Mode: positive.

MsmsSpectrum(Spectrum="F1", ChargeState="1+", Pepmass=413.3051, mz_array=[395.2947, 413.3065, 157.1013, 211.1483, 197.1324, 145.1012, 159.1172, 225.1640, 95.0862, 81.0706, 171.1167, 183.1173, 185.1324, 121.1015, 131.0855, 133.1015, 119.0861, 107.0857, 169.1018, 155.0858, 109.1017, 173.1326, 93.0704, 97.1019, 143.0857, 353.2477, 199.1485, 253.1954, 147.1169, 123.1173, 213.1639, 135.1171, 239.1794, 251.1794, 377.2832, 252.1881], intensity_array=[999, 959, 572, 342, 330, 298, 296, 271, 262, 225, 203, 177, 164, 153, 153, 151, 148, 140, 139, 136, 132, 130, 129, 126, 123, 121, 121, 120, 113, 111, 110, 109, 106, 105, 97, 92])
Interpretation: Level 3: related to the [M+H-2H2O]+ ion of trihydroxycholestanoic acid, CC(CCCC(C)C1CCC2C3C(O)CC4CC(O)CCC4(C)C3CC(O)C12C)C(=O)O, with -H2 (-2.0157 Da). That gives C27H41O3+. Treat the relationship as a lead only. RT 5.4 min.

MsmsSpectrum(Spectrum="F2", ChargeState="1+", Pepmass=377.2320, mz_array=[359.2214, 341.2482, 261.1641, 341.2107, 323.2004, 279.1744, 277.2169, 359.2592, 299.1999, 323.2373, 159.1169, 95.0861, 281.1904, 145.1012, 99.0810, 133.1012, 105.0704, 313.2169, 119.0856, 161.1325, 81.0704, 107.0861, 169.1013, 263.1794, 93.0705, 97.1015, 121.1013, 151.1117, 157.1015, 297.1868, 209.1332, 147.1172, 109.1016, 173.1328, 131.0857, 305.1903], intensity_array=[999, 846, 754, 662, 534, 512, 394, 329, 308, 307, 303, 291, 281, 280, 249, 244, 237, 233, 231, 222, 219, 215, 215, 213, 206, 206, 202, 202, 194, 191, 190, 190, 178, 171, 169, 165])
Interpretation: The ion is C22H33O5+. Estimated probability 0.99. RT 4.7 min.

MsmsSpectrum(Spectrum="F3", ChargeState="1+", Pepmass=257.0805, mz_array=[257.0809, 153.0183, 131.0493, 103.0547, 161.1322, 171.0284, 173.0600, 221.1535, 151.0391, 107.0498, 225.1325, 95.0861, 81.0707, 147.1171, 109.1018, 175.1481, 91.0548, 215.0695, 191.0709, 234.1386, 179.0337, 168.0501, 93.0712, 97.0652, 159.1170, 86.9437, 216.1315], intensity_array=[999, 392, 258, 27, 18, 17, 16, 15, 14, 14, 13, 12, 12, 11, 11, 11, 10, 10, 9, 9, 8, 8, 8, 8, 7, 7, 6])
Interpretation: Putatively Pinocembrin (C15H12O4, [M+H]+): O=C1CC(c2ccccc2)Oc2cc(O)cc(O)c21. Class: Phenylpropanoids and polyketides > Flavonoids. RT 5.3 min.

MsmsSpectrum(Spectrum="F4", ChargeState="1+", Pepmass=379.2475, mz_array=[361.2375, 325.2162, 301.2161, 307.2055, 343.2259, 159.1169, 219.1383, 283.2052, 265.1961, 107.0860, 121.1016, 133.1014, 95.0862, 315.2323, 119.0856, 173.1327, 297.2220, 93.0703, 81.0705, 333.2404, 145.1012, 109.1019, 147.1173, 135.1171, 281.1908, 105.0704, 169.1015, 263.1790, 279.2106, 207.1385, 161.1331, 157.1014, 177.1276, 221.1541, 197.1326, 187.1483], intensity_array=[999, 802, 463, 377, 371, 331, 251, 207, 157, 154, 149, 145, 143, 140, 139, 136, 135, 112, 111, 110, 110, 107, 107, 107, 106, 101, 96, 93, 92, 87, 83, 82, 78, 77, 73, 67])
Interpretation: The ion is C22H35O5+. Estimated probability 1.00. RT 4.9 min.

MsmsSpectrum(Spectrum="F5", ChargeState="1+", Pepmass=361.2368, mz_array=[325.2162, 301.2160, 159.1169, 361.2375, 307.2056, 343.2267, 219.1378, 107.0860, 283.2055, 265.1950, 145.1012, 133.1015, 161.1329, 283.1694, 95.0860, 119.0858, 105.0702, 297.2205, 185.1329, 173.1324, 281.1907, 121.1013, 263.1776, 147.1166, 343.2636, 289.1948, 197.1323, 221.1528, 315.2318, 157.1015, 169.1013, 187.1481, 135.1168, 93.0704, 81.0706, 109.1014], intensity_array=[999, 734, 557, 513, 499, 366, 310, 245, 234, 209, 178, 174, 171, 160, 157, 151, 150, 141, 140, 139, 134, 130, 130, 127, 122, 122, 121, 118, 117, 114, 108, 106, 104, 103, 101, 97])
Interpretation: The ion is C22H33O4+. Estimated probability 0.99. May be an in-source fragment of F4. RT 4.9 min.

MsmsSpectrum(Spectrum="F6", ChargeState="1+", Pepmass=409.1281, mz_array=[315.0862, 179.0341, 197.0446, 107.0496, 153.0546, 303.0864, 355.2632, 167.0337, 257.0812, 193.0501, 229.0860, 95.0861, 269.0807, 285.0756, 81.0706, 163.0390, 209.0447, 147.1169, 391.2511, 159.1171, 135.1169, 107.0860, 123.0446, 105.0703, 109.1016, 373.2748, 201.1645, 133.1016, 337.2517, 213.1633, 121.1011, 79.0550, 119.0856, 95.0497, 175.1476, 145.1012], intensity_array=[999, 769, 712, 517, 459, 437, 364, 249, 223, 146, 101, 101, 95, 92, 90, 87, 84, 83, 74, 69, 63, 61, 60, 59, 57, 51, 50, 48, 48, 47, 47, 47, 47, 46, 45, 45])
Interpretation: Ion C23H21O7+, likely [M+H]+ of C23H20O7; structure open. Likely class: Diarylheptanoids. Estimated probability 0.97. RT 5.3 min.

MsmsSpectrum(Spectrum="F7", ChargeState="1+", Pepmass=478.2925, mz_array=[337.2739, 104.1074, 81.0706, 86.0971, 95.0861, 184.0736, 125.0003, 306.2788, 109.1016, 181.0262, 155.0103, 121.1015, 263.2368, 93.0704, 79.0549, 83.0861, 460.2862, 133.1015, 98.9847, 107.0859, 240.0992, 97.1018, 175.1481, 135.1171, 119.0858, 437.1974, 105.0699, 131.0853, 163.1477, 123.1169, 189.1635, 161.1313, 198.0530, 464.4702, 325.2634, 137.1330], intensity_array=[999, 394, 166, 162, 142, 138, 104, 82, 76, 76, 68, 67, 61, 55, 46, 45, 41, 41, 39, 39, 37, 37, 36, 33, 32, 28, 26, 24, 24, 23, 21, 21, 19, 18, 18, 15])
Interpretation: The ion is C23H45NO7P+. Likely class: Glycerophospholipids. Estimated probability 1.00. RT 5.9 min.

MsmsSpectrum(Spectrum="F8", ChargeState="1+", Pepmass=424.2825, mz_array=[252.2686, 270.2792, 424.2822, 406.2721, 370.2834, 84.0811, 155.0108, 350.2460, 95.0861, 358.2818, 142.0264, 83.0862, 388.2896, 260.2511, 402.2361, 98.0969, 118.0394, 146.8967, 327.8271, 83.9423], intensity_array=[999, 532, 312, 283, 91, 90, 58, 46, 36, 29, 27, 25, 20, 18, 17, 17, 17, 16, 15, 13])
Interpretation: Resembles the [M+H]+ spectrum of LPE O-16:1 (m/z 438.2979); the precursor differs by -CH2. That gives C20H42NO6P ([M+H]+). Likely change: one CH2 fewer (demethylated form or lower homolog). Treat the relationship as a lead only. RT 5.9 min.

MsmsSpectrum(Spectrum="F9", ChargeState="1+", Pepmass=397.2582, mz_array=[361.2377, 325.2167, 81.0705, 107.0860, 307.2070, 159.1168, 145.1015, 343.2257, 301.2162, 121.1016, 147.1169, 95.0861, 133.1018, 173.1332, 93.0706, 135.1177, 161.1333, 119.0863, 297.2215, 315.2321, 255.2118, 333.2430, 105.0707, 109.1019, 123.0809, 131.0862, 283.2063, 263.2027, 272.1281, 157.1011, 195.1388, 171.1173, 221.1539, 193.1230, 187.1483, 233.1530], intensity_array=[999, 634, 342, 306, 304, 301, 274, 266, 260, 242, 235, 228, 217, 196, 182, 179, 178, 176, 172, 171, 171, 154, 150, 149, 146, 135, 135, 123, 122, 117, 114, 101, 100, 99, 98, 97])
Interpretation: The ion is C22H37O6+. Estimated probability 0.92. RT 4.9 min.

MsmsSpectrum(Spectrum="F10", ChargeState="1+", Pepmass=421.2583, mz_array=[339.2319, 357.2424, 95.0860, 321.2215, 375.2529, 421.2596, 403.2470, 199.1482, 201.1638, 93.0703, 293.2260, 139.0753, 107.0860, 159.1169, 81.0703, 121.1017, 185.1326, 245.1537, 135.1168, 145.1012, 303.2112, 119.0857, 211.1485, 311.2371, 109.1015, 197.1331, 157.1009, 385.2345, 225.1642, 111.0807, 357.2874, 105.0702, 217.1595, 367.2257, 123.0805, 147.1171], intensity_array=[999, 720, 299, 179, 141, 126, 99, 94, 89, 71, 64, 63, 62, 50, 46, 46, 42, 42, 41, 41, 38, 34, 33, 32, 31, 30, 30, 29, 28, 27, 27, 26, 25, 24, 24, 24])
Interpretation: The ion is C24H37O6+. Likely class: Steroids and steroid derivatives. Estimated probability 1.00. RT 5.3 min.

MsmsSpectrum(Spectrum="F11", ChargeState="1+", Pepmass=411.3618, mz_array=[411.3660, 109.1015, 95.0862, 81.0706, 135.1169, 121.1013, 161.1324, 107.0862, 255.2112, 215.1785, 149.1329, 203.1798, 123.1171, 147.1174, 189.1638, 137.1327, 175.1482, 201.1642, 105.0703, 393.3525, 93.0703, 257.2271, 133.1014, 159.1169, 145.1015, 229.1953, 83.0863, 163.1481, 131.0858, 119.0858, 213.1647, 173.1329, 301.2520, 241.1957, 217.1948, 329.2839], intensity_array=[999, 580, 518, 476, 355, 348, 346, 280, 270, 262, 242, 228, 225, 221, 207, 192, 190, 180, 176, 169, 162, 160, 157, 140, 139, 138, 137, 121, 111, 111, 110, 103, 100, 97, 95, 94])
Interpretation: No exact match. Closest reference: 24(S)-hydroxycholesterol, CC(C)C(O)CCC(C)C1CCC2C3CC=C4CC(O)CCC4(C)C3CCC12C ([M+H-H2O]+ 385.3465), shifted by +26.0157 (+C2H2). That gives C29H47O+. Probably C2H2 more (two carbons and a double bond); the site is not known. The scaffold is a hypothesis. RT 5.7 min.

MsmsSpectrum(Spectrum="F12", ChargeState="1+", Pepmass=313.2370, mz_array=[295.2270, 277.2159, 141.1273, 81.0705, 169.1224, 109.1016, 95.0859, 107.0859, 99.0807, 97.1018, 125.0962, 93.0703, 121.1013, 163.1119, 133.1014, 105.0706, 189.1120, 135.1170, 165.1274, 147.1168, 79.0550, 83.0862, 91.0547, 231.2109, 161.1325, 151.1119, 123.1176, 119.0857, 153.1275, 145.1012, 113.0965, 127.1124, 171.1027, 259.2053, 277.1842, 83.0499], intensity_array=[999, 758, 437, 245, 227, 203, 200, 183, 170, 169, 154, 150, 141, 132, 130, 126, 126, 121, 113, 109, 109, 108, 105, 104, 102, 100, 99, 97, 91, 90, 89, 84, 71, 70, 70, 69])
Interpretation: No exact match. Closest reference: FA 18:2;O3 ([M+H-H2O]+ 311.2217), shifted by +2.0157 (+H2). Ion formula C18H33O4+. The formula is firmer than the structure. RT 5.3 min.

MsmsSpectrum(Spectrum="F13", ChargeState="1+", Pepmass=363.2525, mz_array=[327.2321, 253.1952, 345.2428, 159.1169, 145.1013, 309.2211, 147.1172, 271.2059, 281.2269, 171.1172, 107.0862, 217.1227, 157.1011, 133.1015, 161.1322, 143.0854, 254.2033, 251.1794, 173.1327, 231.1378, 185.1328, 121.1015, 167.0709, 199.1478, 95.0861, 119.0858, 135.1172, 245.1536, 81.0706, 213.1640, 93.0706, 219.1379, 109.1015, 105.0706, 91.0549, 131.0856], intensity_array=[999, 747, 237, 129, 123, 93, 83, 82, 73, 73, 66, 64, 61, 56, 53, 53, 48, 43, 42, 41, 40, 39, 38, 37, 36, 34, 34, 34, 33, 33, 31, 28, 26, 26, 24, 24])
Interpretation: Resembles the [M+H-H2O]+ spectrum of cholic acid (CC(CCC(=O)O)C1CCC2C3C(O)CC4CC(O)CCC4(C)C3CC(O)C12C, m/z 391.2843); the precursor differs by -C2H4. Ion formula C22H35O4+. The scaffold is a hypothesis. RT 4.8 min.

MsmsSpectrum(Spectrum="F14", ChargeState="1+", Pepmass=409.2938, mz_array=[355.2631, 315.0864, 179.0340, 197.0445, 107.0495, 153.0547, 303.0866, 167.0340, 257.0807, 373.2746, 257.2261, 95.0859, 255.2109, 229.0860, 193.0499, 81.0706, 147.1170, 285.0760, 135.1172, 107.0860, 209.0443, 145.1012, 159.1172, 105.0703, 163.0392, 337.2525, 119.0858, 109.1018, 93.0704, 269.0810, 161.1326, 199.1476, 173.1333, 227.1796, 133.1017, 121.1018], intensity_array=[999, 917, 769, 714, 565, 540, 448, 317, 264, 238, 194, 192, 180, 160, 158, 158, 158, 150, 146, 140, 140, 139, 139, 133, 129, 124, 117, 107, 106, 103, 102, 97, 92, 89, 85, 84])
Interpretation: Ion C24H41O5+, likely [M+H]+ of C24H40O5; structure open. Likely class: Steroids and steroid derivatives. Estimated probability 0.98. RT 5.2 min.

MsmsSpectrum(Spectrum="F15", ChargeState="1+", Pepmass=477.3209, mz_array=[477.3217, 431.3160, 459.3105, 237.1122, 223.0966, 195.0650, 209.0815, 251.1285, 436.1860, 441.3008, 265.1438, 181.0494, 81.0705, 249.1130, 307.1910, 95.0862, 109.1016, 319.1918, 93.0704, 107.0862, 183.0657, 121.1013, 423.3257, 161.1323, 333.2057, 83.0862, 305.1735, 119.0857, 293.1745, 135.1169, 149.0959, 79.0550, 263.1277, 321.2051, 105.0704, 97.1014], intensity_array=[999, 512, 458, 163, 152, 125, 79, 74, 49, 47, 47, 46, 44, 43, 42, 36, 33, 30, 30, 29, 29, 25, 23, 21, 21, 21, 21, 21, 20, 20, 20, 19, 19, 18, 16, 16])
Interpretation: The ion is C28H45O6+. Estimated probability 0.95. RT 5.7 min.

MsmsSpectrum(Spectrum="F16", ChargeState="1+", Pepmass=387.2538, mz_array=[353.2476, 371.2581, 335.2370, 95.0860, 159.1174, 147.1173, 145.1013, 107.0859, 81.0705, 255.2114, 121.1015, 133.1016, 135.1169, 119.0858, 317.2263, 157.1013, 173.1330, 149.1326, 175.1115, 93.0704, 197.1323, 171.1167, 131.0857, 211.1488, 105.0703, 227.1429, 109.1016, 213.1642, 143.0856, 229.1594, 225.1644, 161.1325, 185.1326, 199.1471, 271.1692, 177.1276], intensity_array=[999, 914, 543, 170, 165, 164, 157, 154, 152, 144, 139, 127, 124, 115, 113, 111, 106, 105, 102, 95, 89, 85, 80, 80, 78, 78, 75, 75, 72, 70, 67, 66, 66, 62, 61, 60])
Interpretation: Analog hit: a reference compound | CC(CCC(=O)O)C1CCC2C3C(=O)CC4CC(=O)CCC4(C)C3CCC12C | [M+H]+ | delta -2.0157 | -H2. Ion C24H35O4+, neutral C24H34O4. Likely change: two fewer hydrogens (one more ring or double bond). The link is tentative. RT 5.3 min.

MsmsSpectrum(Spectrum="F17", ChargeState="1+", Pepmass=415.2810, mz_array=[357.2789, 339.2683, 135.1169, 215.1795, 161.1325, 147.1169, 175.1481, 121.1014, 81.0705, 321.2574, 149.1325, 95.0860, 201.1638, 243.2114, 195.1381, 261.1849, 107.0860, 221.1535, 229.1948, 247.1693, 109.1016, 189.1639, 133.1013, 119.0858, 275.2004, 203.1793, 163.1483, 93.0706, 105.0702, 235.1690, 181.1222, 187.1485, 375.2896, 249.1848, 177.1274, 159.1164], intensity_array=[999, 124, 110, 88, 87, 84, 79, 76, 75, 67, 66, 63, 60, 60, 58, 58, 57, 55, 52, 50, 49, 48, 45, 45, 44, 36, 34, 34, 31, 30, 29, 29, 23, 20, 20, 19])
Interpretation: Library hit: Deoxycholic acid; C24H40O4; [M+Na]+; C(C)(CCC(=O)O)C1CCC2C3CCC4CC(O)CCC4(C)C3CC(O)C12C. Alternative with the same formula: Isodeoxycholic acid (CC(CCC(=O)O)C1CCC2C3C(O)CC4CCCCC4(C)C3CC(O)C12C). Belongs to Steroids and steroid derivatives. RT 5.8 min.

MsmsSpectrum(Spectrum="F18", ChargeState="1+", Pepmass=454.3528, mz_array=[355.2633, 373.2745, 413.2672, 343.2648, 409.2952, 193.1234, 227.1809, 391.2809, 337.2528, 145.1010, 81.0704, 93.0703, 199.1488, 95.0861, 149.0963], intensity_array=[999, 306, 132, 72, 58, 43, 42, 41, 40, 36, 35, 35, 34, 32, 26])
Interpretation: Best ion formula, uncertain: C26H48NO5+. Likely class: Steroids and steroid derivatives. Estimated probability 0.70. RT 5.3 min.

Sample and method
Organism: Mus musculus
MS platform: Q Exactive
Preparation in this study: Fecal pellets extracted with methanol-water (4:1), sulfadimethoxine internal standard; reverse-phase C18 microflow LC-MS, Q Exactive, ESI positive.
Run details: extract: methanol-water (4:1); health: healthy; time: day 19; treatment: iron-supplemented diet (0.6% Fe); material: feces; method: C18 reverse phase, ESI positive, Q Exactive, microflow; diet phase: returned to normal diet
Study: 09182020 Mouse diet study microflow
